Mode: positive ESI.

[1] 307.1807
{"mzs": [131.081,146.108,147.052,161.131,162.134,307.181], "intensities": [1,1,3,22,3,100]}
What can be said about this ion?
The ion is C20H23N2O+. Class: Diazanaphthalenes. RT 8.3 min.
Peak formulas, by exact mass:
- 161.131 C12H17+ (C8H6N2O lost)
- 307.181 C20H23N2O+ (precursor)

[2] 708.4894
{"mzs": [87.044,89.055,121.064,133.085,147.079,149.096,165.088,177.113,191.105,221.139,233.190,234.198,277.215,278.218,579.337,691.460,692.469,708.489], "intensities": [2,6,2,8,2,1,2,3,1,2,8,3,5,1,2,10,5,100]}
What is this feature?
The ion is C36H70NO12+. RT 10.2 min.
Peak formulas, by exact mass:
- 87.044 C4H7O2+
- 147.079 C10H11O+
- 149.096 C10H13O+
- 191.105 C12H15O2+
- 221.139 C10H21O5+
- 277.215 C18H29O2+
- 579.337 C28H51O12+ (C8H19N lost)
- 691.460 C36H67O12+ (NH3 lost)
- 708.489 C36H70NO12+ (precursor)

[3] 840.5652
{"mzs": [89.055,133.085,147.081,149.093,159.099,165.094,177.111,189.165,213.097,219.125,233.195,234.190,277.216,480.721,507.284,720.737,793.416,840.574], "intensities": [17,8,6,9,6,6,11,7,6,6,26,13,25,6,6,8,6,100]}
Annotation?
Not annotated. RT 10.6 min.

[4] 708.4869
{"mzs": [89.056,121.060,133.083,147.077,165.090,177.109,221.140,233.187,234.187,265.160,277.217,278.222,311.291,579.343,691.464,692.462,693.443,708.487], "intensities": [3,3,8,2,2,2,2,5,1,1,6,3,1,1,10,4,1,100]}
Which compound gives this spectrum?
The ion is C36H70NO12+. RT 10.8 min.
Peak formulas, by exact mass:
- 277.217 C18H29O2+
- 311.291 C20H39O2+
- 691.464 C36H67O12+ (NH3 lost)
- 692.462 C35H66NO12+ (CH4 lost)
- 708.487 C36H70NO12+ (precursor)

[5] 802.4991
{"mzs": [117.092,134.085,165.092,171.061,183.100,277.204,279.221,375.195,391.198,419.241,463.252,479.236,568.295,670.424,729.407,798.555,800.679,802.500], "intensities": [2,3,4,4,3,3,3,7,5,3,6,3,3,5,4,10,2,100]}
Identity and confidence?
No confident match or formula. RT 13.3 min.

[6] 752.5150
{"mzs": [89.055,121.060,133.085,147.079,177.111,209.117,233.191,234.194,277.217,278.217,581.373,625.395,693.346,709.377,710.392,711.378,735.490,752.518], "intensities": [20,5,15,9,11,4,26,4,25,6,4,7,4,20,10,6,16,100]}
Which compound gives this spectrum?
Ion C38H74NO13+, likely [M+NH4]+ of C38H70O13; structure open. RT 13.7 min.
Chance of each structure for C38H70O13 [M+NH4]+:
- CC(C)(C)CC(C)(C)c1ccc(OCCOCCOCCOCCOCCOCCOCCOCCOCCOCCOCCOCCO)cc1: 0.35
- CCCCCCCCc1ccc(OCCOCCOCCOCCOCCOCCOCCOCCOCCOCCOCCOCCO)cc1: 0.08
- something else: 0.57
Peak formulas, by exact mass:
- 147.079 C10H11O+
- 177.111 C8H17O4+
- 209.117 C12H17O3+
- 277.217 C18H29O2+
- 735.490 C38H71O13+ (NH3 lost)
- 752.518 C38H74NO13+ (precursor)

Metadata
Species: Citrus sinensis
Acquired on: maXis 4G
Study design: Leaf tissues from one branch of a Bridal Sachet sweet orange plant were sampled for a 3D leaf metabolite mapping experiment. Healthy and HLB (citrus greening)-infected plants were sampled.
Sample metadata: extract: ethanol (100%); material: leaf
Study: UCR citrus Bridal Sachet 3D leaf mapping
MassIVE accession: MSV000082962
